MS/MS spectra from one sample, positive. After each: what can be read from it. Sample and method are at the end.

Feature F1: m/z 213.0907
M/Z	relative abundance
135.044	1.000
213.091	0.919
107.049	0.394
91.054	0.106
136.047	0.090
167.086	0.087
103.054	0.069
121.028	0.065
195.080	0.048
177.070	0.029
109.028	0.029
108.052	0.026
Assigned ions: 135.044 C8H7O2+, 107.049 C7H7O+, 91.054 C7H7+. Ion formula C14H13O2+; adduct and structure open. Class: Stilbenes. Confidence 1.00. RT 4.0 min.

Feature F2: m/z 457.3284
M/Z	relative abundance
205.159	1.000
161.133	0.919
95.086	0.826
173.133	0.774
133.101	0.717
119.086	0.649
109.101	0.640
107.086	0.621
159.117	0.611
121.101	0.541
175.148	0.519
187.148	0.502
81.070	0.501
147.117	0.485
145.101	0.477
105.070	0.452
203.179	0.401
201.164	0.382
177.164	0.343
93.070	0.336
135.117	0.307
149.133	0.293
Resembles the [M+H]+ spectrum of 3-Hydroxy-11-ursen-28,13-olide (CC1CCC23CCC4(C)C5(C)CCC6C(C)(C)C(O)CCC6(C)C5C=CC4(OC2=O)C3C1C, m/z 455.3520); the precursor differs by +O -CH2. That gives C29H44O4 ([M+H]+). The scaffold is a hypothesis. RT 4.0 min.

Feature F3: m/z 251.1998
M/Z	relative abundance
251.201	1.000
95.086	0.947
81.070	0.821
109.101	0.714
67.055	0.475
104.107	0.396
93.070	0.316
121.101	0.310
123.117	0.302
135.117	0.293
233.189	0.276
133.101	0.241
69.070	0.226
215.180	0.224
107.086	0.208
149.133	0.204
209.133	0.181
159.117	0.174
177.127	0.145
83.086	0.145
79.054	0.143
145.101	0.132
Peaks explained: 109.101 C8H13+, 95.086 C7H11+, 81.070 C6H9+. Ion formula C16H27O2+; adduct and structure open. Class: Fatty Acyls. Confidence 1.00. RT 4.1 min.

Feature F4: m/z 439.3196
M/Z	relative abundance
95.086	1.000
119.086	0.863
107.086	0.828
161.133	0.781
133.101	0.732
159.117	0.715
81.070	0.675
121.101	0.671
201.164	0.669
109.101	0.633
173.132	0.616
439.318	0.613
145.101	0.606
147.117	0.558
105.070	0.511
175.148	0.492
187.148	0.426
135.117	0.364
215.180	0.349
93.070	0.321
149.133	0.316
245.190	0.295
Fragment formulas: 119.086 C9H11+, 107.086 C8H11+, 95.086 C7H11+. Level 3: related to the [M+H]+ ion of a known compound, CC(=CCCC(C)C1CCC2(C)C3=CCC4C(C)(C)C(=O)CCC4(C)C3CCC12C)C(=O)O, with -CH4 (-16.0313 Da). That gives C29H42O3 ([M+H]+). Treat the relationship as a lead only. RT 4.1 min.

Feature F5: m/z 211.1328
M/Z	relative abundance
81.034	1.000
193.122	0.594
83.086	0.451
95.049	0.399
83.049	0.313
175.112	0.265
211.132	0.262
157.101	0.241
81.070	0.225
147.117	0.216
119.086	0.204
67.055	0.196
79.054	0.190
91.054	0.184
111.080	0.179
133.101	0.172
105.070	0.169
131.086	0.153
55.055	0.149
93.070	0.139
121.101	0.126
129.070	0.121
Main product ions: 193.122 C12H17O2+, 81.034 C5H5O+. Ion formula C12H19O3+; adduct and structure open. Confidence 1.00. RT 4.1 min.

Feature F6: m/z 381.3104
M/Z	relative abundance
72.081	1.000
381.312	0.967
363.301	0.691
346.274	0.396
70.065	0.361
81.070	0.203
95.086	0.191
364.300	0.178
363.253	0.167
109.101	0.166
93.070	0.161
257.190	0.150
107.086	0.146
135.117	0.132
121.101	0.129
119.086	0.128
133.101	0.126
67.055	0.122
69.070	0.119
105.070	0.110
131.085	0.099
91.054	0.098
Peaks explained: 363.301 C22H39N2O2+, 72.081 C4H10N+. C22H41N2O3+; most likely C22H40N2O3 as [M+H]+. No structure assigned. Confidence 0.88. RT 4.1 min.
Ranked candidates for C22H40N2O3 [M+H]+: CCCCCC(O)C=CC1CCC(=O)C1CCCCC(=O)NCCCCN (in silico) (0.10); none of these (0.90)

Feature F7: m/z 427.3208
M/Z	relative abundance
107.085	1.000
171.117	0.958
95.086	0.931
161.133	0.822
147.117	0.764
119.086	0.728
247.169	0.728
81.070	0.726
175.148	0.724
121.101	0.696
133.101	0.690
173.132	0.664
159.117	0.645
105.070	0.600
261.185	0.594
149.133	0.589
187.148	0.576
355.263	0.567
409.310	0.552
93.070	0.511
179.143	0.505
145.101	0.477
Fragment formulas: 171.117 C13H15+, 107.085 C8H11+, 95.086 C7H11+. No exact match. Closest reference: 9-acetyl-17-hydroxy-10,14-dimethyl-20-oxahexacyclo[11.9.0.0<2,10>.0<4,9>.0<14, 19>.0<19,21>]docosane, CC(=O)C12CCCCC1CC1C3CC4OC45CC(O)CCC5(C)C3CCC12C ([M+H-H2O]+ 369.2788), shifted by +58.0419 (+C3H6O). Ion formula C28H43O3+. The link is tentative. RT 4.1 min.

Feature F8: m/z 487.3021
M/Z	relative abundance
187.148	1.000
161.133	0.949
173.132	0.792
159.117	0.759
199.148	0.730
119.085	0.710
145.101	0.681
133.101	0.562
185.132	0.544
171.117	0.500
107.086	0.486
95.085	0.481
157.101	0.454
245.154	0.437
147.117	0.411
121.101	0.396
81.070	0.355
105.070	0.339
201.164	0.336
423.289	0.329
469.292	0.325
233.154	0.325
Main product ions: 199.148 C15H19+, 187.148 C14H19+, 173.132 C13H17+, 161.133 C12H17+, 159.117 C12H15+, 119.085 C9H11+. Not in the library, but it fragments like ilexgeninA (CC1CCC2(C(=O)O)CCC3(C)C(=CCC4C5(C)CCC(O)C(C)(C(=O)O)C5CCC43C)C2C1(C)O) offset by -16.0313 = -CH4. Formula C29H42O6, [M+H]+. The link is tentative. RT 4.1 min.

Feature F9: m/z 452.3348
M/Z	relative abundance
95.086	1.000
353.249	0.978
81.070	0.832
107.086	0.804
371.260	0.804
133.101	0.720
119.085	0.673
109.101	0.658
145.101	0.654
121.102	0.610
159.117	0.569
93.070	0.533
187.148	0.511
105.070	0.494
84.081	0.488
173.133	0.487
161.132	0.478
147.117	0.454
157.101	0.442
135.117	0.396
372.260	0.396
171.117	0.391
Fragments: 353.249 C24H33O2+, 95.086 C7H11+. Ion formula C26H46NO5+; adduct and structure open. Confidence 0.99. RT 4.1 min.

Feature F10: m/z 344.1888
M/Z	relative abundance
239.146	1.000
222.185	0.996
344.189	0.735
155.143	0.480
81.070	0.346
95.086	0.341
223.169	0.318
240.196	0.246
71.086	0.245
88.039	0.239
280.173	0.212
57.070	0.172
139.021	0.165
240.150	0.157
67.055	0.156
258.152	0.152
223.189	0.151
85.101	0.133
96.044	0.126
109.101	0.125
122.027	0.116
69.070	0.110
Fragments: 239.146 C14H23OS+, 222.185 C14H24NO+. C17H30NO4S+; most likely C17H29NO4S as [M+H]+. No structure assigned. Class: Carboxylic acids and derivatives. Confidence 0.78. RT 4.1 min.

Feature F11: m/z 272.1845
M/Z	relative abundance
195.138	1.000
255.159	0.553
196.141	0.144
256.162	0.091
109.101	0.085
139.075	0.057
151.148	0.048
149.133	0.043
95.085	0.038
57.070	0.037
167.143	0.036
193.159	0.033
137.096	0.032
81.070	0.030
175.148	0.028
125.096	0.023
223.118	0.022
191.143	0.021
Fragment formulas: 255.159 C14H23O4+, 195.138 C12H19O2+, 139.075 C8H11O2+, 109.101 C8H13+. C14H26NO4+; most likely C14H22O4 as [M+NH4]+. No structure assigned. Confidence 0.99. RT 4.2 min.
Ranked candidates for C14H22O4 [M+NH4]+: CCC1(C(C)C)OC(=O)C(=C(C)OC(C)=O)C1C (0.17); CC(C)(C)CC(C)(C)C1=CC(=O)OC1CC(=O)O (0.06); CCC1(CC)OC(=O)C(=C(C)OC(C)=O)C1(C)C (0.05); none of these (0.72)

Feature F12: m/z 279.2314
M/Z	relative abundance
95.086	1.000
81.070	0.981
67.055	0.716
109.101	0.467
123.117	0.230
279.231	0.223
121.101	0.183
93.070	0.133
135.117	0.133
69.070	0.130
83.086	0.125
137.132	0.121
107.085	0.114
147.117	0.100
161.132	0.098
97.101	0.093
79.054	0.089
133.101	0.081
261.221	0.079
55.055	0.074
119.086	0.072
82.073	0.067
Assigned ions: 109.101 C8H13+, 95.086 C7H11+, 81.070 C6H9+, 67.055 C5H7+. Ion formula C18H31O2+; adduct and structure open. Class: Fatty Acyls. Confidence 1.00. RT 4.2 min.

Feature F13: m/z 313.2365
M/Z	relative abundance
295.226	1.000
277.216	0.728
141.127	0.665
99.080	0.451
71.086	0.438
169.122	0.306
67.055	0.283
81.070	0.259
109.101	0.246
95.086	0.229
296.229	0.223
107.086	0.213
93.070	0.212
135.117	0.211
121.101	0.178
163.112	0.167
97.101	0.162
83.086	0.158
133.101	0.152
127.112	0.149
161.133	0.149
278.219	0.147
Assigned ions: 295.226 C18H31O3+, 277.216 C18H29O2+, 99.080 C6H11O+, 71.086 C5H11+. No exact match. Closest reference: FA 18:2;O ([M+H]+ 297.2424), shifted by +15.9949 (+O). That gives C18H32O4 ([M+H]+). Likely change: an extra oxygen (hydroxylated or oxidized form). Treat the relationship as a lead only. RT 4.2 min.

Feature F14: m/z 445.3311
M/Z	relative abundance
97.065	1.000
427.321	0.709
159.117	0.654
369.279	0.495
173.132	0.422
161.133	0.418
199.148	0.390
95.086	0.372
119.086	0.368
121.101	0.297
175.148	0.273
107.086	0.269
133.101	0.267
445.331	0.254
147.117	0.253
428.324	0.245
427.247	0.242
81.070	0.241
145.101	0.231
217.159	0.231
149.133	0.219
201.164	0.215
Peaks explained: 159.117 C12H15+, 97.065 C6H9O+. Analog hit: Alisol B 23-acetate | CC(=O)OC(CC(C)C1=C2CC(O)C3C4(C)CCC(=O)C(C)(C)C4CCC3(C)C2(C)CC1)C1OC1(C)C | [M+H]+ | delta -70.0419 | -C4H6O. So [M+H]+ of C28H44O4. The formula is firmer than the structure. RT 4.2 min.

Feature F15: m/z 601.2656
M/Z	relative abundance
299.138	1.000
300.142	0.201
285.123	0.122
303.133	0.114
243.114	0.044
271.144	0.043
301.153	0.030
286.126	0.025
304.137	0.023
Assigned ions: 303.133 C16H19N2O4+, 299.138 C17H19N2O3+, 285.123 C16H17N2O3+. Ion formula C33H37N4O7+; adduct and structure open. Class: Tetrapyrroles and derivatives. Confidence 0.95. RT 4.2 min.

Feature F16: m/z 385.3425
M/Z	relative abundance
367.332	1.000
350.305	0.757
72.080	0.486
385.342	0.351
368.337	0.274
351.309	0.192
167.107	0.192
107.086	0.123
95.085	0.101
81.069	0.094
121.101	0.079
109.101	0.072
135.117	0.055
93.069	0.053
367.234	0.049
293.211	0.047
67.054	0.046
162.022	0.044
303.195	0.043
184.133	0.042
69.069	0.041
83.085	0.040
Main product ions: 367.332 C22H43N2O2+, 350.305 C22H40NO2+, 72.080 C4H10N+. C22H45N2O3+; most likely C22H44N2O3 as [M+H]+. No structure assigned. Confidence 0.96. RT 4.2 min.

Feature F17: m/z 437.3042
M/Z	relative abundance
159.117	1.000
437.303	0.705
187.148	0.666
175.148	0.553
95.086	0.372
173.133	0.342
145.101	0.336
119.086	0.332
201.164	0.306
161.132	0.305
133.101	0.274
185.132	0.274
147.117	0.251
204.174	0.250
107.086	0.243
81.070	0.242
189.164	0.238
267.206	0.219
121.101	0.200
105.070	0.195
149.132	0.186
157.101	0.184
Fragments: 187.148 C14H19+, 159.117 C12H15+. Ion formula C29H41O3+; adduct and structure open. Confidence 1.00. RT 4.2 min.

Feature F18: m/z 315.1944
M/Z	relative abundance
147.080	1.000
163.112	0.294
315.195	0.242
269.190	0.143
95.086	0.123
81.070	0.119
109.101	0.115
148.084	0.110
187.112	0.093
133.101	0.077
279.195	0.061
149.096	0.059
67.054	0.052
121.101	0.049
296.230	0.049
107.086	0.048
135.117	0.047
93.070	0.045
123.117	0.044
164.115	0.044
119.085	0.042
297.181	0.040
Peaks explained: 269.190 C19H25O+, 163.112 C11H15O+, 147.080 C10H11O+, 109.101 C8H13+, 95.086 C7H11+, 81.070 C6H9+. Ion formula C20H27O3+; adduct and structure open. Confidence 1.00. RT 4.3 min.

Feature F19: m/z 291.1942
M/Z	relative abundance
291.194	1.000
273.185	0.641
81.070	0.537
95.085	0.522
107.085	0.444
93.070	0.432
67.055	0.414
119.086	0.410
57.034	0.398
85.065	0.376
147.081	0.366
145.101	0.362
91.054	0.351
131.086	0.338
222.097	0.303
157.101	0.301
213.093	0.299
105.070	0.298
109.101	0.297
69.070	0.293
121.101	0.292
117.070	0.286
Peaks explained: 273.185 C18H25O2+, 107.085 C8H11+, 95.085 C7H11+, 81.070 C6H9+. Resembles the [M+H-2H2O]+ spectrum of FA 18:2;O3 (m/z 293.2111); the precursor differs by -H2. That gives C18H27O3+. The link is tentative. RT 4.3 min.

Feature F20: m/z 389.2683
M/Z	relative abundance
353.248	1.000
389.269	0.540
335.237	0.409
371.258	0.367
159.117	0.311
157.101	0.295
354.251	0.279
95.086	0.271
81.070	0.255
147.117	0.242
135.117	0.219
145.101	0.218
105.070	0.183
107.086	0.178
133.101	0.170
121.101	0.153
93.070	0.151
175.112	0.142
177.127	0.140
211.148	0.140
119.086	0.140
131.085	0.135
Main product ions: 353.248 C24H33O2+, 335.237 C24H31O+. Ion formula C24H37O4+; adduct and structure open. Class: Steroids and steroid derivatives. Confidence 1.00. RT 4.3 min.

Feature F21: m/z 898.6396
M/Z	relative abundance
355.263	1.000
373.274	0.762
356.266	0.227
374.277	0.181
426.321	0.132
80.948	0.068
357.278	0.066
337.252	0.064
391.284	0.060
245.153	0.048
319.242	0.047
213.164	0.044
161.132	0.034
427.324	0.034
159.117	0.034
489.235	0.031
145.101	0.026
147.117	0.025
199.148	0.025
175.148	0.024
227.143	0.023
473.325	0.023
No annotation. RT 4.3 min.

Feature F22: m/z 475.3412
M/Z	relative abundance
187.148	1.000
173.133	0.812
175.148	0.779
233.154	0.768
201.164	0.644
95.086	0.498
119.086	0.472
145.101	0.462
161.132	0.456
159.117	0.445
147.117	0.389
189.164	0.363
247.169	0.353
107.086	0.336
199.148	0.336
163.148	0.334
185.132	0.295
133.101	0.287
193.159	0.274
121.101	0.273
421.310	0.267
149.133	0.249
Main product ions: 201.164 C15H21+, 187.148 C14H19+, 175.148 C13H19+, 173.133 C13H17+. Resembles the [M+H]+ spectrum of ilexgeninA (CC1CCC2(C(=O)O)CCC3(C)C(=CCC4C5(C)CCC(O)C(C)(C(=O)O)C5CCC43C)C2C1(C)O, m/z 503.3367); the precursor differs by -CO. Formula C29H46O5, [M+H]+. Treat the relationship as a lead only. RT 4.3 min.

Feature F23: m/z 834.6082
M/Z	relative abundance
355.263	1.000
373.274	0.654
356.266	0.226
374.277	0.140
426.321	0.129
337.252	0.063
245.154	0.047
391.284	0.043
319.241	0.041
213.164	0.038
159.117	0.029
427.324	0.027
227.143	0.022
Assigned ions: 373.274 C24H37O3+, 355.263 C24H35O2+. Ion formula C48H84NO10+; adduct and structure open. Confidence 0.95. RT 4.3 min.

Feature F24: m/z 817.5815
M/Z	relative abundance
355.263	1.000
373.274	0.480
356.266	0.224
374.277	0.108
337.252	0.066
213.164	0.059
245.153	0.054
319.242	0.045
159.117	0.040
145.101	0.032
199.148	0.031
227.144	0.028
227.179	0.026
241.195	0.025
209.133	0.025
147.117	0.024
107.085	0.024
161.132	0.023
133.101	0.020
Fragment formulas: 373.274 C24H37O3+, 355.263 C24H35O2+, 337.252 C24H33O+, 213.164 C16H21+. Ion formula C48H81O10+; adduct and structure open. Class: Steroids and steroid derivatives. Confidence 1.00. RT 4.3 min.
Ranked candidates for C24H40O5 [2M+H]+: cholic acid, CC(CCC(=O)O)C1CCC2C3C(O)CC4CC(O)CCC4(C)C3CC(O)C12C (0.30); none of these (0.70)

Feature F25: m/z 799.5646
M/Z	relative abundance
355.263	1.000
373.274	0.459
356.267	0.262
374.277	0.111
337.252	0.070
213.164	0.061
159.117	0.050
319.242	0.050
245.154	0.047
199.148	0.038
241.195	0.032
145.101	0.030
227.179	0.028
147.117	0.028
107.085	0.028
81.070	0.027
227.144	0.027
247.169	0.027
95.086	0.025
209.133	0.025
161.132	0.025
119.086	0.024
No confident match or formula. RT 4.3 min.

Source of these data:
Organism or sample type: Mus musculus
Mass spectrometer: Q Exactive
Study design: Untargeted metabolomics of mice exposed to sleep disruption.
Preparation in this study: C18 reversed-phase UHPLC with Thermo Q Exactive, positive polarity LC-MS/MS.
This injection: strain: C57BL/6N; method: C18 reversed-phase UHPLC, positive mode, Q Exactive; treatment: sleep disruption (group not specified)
Data set: ONR MouseStudy
